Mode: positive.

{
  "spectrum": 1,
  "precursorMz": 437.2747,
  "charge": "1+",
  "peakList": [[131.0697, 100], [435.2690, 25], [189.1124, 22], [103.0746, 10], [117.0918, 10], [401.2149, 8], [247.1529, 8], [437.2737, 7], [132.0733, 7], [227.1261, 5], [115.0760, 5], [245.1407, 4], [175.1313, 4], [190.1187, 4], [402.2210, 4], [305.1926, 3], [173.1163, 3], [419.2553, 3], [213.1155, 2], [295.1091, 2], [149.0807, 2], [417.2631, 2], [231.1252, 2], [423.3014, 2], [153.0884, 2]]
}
The ion is C21H41O9+. RT = 261 s.
Peak formulas, by exact mass: 103.0746 C5H11O2+; 115.0760 C6H11O2+; 117.0918 C6H13O2+; 131.0697 C6H11O3+; 189.1124 C9H17O4+; 227.1261 C12H19O4+; 247.1529 C12H23O5+

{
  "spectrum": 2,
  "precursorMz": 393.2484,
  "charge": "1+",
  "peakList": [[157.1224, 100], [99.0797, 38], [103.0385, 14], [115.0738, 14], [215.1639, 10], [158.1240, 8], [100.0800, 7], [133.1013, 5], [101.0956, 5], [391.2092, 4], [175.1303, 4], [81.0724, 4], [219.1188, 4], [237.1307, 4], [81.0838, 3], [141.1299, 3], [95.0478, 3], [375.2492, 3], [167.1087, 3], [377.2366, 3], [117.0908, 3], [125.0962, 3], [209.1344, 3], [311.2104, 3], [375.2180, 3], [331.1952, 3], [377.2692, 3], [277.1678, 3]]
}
The ion is C19H37O8+. Another ion of the same compound would help confirm this. RT = 272 s.
Peak formulas, by exact mass: 99.0797 C6H11O+; 101.0956 C6H13O+; 103.0385 C4H7O3+; 133.1013 C10H13+; 157.1224 C9H17O2+; 215.1639 C12H23O3+

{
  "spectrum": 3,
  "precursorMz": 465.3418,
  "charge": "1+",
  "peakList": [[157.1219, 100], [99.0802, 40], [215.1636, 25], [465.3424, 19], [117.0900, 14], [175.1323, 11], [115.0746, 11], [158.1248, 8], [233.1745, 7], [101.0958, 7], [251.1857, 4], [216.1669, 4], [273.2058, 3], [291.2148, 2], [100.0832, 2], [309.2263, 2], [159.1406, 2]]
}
C24H49O8+; most likely C24H48O8 as [M+H]+. No structure assigned. RT = 329 s.
Ranked candidates for C24H48O8 [M+H]+: C=CCOCC(C)OCC(C)OCC(C)OCC(C)OCC(C)OCC(C)OCC(C)O (in silico) 0.16; CCC(C)(C)C(=O)OCC(C)OCC(C)OCC(C)OCC(C)OCC(C)OCC(C)O 0.03; none of these 0.81
Peak formulas, by exact mass: 99.0802 C6H11O+; 101.0958 C6H13O+; 115.0746 C6H11O2+; 117.0900 C6H13O2+; 157.1219 C9H17O2+; 175.1323 C9H19O3+; 215.1636 C12H23O3+; 233.1745 C12H25O4+; 465.3424 C24H49O8+ precursor

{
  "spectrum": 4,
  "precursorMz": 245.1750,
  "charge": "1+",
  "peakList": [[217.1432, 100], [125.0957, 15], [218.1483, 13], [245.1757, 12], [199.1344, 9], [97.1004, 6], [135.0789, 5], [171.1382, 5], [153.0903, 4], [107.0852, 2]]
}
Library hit: Diethyl azelate; C13H24O4; [M+H]+; CCOC(=O)CCCCCCCC(=O)OCC. Regioisomers cannot be ruled out by MS2. Compound class: Fatty Acyls. RT = 350 s.
Peak formulas, by exact mass: 97.1004 C7H13+; 107.0852 C8H11+; 125.0957 C8H13O+; 171.1382 C10H19O2+ (loss of C3H6O2); 217.1432 C11H21O4+ (loss of C2H4); 245.1757 C13H25O4+ precursor

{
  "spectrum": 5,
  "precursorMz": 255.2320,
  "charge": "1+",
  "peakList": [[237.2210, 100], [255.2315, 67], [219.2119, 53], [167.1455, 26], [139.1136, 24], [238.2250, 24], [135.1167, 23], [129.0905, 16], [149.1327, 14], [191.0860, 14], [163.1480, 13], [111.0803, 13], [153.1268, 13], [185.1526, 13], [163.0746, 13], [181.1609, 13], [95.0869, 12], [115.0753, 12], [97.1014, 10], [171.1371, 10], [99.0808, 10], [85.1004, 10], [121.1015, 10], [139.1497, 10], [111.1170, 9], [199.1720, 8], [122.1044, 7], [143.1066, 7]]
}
The ion is C16H31O2+. RT = 358 s.
Peak formulas, by exact mass: 85.1004 C6H13+; 97.1014 C7H13+; 99.0808 C6H11O+; 111.0803 C7H11O+; 111.1170 C8H15+; 115.0753 C6H11O2+; 121.1015 C9H13+; 129.0905 C7H13O2+; 135.1167 C10H15+; 143.1066 C8H15O2+; 153.1268 C10H17O+; 171.1371 C10H19O2+ (loss of C6H12); 185.1526 C11H21O2+ (loss of C5H10); 219.2119 C16H27+ (loss of 2 H2O); 237.2210 C16H29O+ (loss of H2O); 255.2315 C16H31O2+ precursor

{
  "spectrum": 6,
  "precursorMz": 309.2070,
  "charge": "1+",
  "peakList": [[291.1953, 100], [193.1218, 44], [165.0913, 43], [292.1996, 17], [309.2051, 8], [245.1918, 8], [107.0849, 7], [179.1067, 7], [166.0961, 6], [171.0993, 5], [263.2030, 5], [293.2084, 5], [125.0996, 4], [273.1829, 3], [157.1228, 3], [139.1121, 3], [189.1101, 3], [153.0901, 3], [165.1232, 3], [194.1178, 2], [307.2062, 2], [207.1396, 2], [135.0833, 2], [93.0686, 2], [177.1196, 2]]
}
C18H29O4+; most likely C18H28O4 as [M+H]+. No structure assigned. RT = 362 s.
Ranked candidates for C18H28O4 [M+H]+: CCCc1oc(C(=O)CCCCCCCC(=O)O)c(C)c1C (in silico) 0.13; none of these 0.87
Peak formulas, by exact mass: 107.0849 C8H11+; 165.0913 C10H13O2+; 179.1067 C11H15O2+; 193.1218 C12H17O2+; 245.1918 C17H25O+ (loss of CH2O2 + H2O); 291.1953 C18H27O3+ (loss of H2O); 309.2051 C18H29O4+ precursor

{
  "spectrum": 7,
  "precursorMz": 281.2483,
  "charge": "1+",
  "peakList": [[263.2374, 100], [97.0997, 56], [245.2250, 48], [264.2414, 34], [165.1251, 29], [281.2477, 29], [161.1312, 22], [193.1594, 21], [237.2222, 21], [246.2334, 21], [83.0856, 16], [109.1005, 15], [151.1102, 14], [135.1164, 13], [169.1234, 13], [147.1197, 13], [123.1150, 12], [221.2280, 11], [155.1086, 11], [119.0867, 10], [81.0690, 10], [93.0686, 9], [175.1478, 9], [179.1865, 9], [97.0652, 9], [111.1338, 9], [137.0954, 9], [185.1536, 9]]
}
[M+H]+ of FA 18:2, C18H32O2. RT = 381 s.
Peak formulas, by exact mass: 81.0690 C6H9+; 83.0856 C6H11+; 97.0652 C6H9O+; 109.1005 C8H13+; 119.0867 C9H11+; 135.1164 C10H15+; 137.0954 C9H13O+; 169.1234 C10H17O2+; 185.1536 C11H21O2+ (loss of C7H12); 193.1594 C13H21O+ (loss of C5H12O); 221.2280 C16H29+ (loss of C2H4O2); 237.2222 C16H29O+ (loss of C2H4O); 245.2250 C18H29+ (loss of 2 H2O); 246.2334 C18H30+•; 263.2374 C18H31O+ (loss of H2O); 281.2477 C18H33O2+ precursor

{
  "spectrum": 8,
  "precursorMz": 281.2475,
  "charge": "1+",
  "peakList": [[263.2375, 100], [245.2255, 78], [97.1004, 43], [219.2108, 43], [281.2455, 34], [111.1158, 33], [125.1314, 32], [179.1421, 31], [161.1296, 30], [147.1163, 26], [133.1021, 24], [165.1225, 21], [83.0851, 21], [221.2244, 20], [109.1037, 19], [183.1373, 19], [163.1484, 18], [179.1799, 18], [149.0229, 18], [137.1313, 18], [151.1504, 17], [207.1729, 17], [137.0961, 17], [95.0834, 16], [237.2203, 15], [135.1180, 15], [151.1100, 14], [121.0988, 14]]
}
The ion is C18H33O2+. Likely class: Fatty Acyls. RT = 388 s.
Peak formulas, by exact mass: 83.0851 C6H11+; 97.1004 C7H13+; 111.1158 C8H15+; 125.1314 C9H17+; 133.1021 C10H13+; 135.1180 C10H15+; 137.0961 C9H13O+; 137.1313 C10H17+; 147.1163 C11H15+; 163.1484 C12H19+; 179.1421 C12H19O+; 179.1799 C13H23+; 183.1373 C11H19O2+ (loss of C7H14); 207.1729 C14H23O+ (loss of C4H10O); 219.2108 C16H27+ (loss of C2H6O2); 237.2203 C16H29O+ (loss of C2H4O); 245.2255 C18H29+ (loss of 2 H2O); 263.2375 C18H31O+ (loss of H2O); 281.2455 C18H33O2+ precursor

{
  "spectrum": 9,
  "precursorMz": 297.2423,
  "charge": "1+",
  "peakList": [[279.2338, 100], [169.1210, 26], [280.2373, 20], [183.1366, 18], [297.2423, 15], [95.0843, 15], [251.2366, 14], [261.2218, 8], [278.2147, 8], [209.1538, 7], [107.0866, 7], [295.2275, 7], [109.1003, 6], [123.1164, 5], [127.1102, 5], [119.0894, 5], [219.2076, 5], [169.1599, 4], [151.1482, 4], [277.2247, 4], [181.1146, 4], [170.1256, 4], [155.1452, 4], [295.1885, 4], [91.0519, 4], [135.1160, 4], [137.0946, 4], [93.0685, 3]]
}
The ion is C18H33O3+. RT = 396 s.
Peak formulas, by exact mass: 95.0843 C7H11+; 107.0866 C8H11+; 109.1003 C8H13+; 123.1164 C9H15+; 151.1482 C11H19+; 169.1210 C10H17O2+; 169.1599 C11H21O+; 183.1366 C11H19O2+; 209.1538 C13H21O2+ (loss of C5H12O); 251.2366 C17H31O+ (loss of CH2O2); 261.2218 C18H29O+ (loss of 2 H2O); 279.2338 C18H31O2+ (loss of H2O); 297.2423 C18H33O3+ precursor

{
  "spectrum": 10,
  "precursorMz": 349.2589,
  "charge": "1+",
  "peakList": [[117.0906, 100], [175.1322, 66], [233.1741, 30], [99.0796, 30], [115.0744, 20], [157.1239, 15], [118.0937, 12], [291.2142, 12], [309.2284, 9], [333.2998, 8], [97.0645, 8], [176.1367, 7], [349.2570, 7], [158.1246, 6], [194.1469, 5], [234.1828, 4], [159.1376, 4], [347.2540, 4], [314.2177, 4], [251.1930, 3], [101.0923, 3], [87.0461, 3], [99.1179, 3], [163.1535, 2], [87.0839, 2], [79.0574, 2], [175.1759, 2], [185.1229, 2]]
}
The ion is C18H37O6+. RT = 405 s.
Peak formulas, by exact mass: 97.0645 C6H9O+; 99.0796 C6H11O+; 115.0744 C6H11O2+; 117.0906 C6H13O2+; 159.1376 C9H19O2+; 175.1322 C9H19O3+; 233.1741 C12H25O4+; 309.2284 C15H33O6+ (loss of C3H4); 349.2570 C18H37O6+ precursor

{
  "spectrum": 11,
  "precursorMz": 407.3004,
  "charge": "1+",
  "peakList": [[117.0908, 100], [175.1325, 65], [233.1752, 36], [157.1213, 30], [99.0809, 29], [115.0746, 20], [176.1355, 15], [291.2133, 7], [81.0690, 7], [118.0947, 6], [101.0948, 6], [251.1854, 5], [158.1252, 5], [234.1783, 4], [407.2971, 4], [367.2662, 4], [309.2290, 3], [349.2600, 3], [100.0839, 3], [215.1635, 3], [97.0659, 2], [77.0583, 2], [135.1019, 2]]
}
The ion is C21H43O7+. Likely class: Organooxygen compounds. RT = 433 s.
Ranked candidates: PPG (7), CC(O)COC(C)COC(C)COC(C)COC(C)COC(C)COC(C)CO as [M+H-H2O]+ 0.07; C=CCOCC(C)OCC(C)OCC(C)OCC(C)OCC(C)OCC(C)O as [M+H]+ 0.03; none of these 0.90
Peak formulas, by exact mass: 81.0690 C6H9+; 99.0809 C6H11O+; 115.0746 C6H11O2+; 117.0908 C6H13O2+; 157.1213 C9H17O2+; 175.1325 C9H19O3+; 233.1752 C12H25O4+; 251.1854 C12H27O5+; 407.2971 C21H43O7+ precursor

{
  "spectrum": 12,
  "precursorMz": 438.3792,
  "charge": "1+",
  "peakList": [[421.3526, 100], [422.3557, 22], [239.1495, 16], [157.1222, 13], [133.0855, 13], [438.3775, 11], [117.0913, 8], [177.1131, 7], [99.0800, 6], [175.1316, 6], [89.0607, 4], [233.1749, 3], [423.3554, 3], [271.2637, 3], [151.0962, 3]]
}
C23H52NO6+; most likely C23H48O6 as [M+NH4]+. No structure assigned. Likely class: Organooxygen compounds. RT = 434 s.
Ranked candidates for C23H48O6 [M+NH4]+: 2-[2-[2-[2-(2-tridecoxyethoxy)ethoxy]ethoxy]ethoxy]ethanol, CCCCCCCCCCCCCOCCOCCOCCOCCOCCO 0.37; CCCCCCCCCCC(C)COCCOCCOCCOCCOCCO (in silico) 0.03; none of these 0.60
Peak formulas, by exact mass: 99.0800 C6H11O+; 117.0913 C6H13O2+; 157.1222 C9H17O2+; 175.1316 C9H19O3+; 239.1495 C10H23O6+; 421.3526 C23H49O6+ (loss of NH3); 438.3775 C23H52NO6+ precursor

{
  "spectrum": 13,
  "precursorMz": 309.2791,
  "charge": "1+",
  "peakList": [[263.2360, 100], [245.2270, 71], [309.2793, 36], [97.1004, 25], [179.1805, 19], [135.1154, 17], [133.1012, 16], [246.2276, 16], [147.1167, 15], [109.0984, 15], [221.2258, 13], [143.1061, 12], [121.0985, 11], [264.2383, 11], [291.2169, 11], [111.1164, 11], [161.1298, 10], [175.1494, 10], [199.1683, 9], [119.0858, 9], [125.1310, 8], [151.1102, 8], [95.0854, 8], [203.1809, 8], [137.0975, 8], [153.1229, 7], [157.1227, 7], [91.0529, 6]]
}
C20H37O2+; most likely C20H36O2 as [M+H]+. No structure assigned. Likely class: Fatty Acyls. RT = 453 s.
Peak formulas, by exact mass: 95.0854 C7H11+; 97.1004 C7H13+; 111.1164 C8H15+; 119.0858 C9H11+; 133.1012 C10H13+; 143.1061 C8H15O2+; 147.1167 C11H15+; 157.1227 C9H17O2+; 179.1805 C13H23+; 199.1683 C12H23O2+; 221.2258 C16H29+ (loss of C4H8O2); 245.2270 C18H29+ (loss of C2H8O2); 263.2360 C18H31O+ (loss of C2H6O); 309.2793 C20H37O2+ precursor

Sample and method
Species named by the depositors: Homo sapiens
Instrument: maXis
Preparation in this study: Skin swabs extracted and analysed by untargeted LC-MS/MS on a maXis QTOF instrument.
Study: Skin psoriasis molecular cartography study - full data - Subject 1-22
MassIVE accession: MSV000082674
